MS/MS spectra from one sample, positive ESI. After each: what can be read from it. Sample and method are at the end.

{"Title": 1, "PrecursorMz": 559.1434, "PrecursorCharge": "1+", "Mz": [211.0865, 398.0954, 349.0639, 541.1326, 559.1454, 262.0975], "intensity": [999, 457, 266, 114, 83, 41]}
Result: Not annotated. Elutes at 3.1 min.

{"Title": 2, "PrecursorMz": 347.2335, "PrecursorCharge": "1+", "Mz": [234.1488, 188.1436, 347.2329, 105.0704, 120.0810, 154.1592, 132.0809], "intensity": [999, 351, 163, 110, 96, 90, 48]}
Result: Likely formula C20H30N2O3 ([M+H]+, ion C20H31N2O3+). Class: Carboxylic acids and derivatives. Estimated probability 0.93. Elutes at 3.0 min.
Structure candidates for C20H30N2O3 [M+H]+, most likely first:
  CC(C)CC(NC(Cc1ccccc1)C(=O)N1CCCCC1)C(=O)O (in silico) 0.11
  something else 0.89
Peaks:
  105.0704: C8H9+
  120.0810: C8H10N+
  132.0809: C9H10N+
  154.1592: C10H20N+
  188.1436: C13H18N+
  234.1488: C14H20NO2+
  347.2329: precursor

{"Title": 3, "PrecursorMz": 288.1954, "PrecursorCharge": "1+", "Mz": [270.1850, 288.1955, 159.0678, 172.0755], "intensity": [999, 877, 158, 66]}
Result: Ion formula C18H26NO2+; adduct and structure open. Class: Quinolines and derivatives. Estimated probability 1.00. Elutes at 3.1 min.
Peaks:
  159.0678: C10H9NO+•
  172.0755: C11H10NO+
  270.1850: C18H24NO+ (H2O lost)
  288.1955: precursor

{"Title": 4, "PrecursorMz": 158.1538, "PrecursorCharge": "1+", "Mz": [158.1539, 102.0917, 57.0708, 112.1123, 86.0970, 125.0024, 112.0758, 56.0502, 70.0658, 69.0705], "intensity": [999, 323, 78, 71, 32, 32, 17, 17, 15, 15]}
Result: Likely formula C9H19NO ([M+H]+, ion C9H20NO+). Estimated probability 0.98. Elutes at 3.1 min.
Structure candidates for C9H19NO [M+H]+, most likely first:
  N,N-dibutylformamide, CCCCN(C=O)CCCC 0.12
  N-(2-methylpropyl)pentanamide, CCCCC(=O)NCC(C)C 0.04
  something else 0.84
Peaks:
  56.0502: C3H6N+
  57.0708: C4H9+
  69.0705: C5H9+ (C4H11NO lost)
  70.0658: C4H8N+ (C5H12O lost)
  86.0970: C5H12N+ (C4H8O lost)
  102.0917: C5H12NO+ (C4H8 lost)
  112.1123: C7H14N+ (C2H6O lost)
  158.1539: precursor

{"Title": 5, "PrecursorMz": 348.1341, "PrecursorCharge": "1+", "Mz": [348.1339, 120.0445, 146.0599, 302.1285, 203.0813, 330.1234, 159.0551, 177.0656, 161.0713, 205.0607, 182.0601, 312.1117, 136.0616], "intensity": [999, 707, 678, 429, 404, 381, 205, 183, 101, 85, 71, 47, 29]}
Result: Ion formula C20H18N3O3+; adduct and structure open. Estimated probability 0.99. Elutes at 3.1 min.
Peaks:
  120.0445: C7H6NO+
  146.0599: C9H8NO+
  159.0551: C9H7N2O+
  161.0713: C9H9N2O+
  177.0656: C9H9N2O2+
  182.0601: C12H8NO+
  203.0813: C11H11N2O2+
  205.0607: C10H9N2O3+
  302.1285: C19H16N3O+ (CH2O2 lost)
  330.1234: C20H16N3O2+ (H2O lost)
  348.1339: precursor

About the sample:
Source: Pseudomonas aeruginosa
Acquired on: Q Exactive Focus
Preparation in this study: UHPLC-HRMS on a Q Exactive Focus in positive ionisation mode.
Study design: Training dataset for computational metabolomics workshops. Pseudomonas aeruginosa PA14 wild type is compared with an M1 mutant, alongside medium controls and pooled QC samples.
Run details: method: UHPLC-HRMS Q Exactive Focus positive mode; strain: PA14; genotype: wild type
Dataset: PA M1 PA14 dataset workshop material
Repository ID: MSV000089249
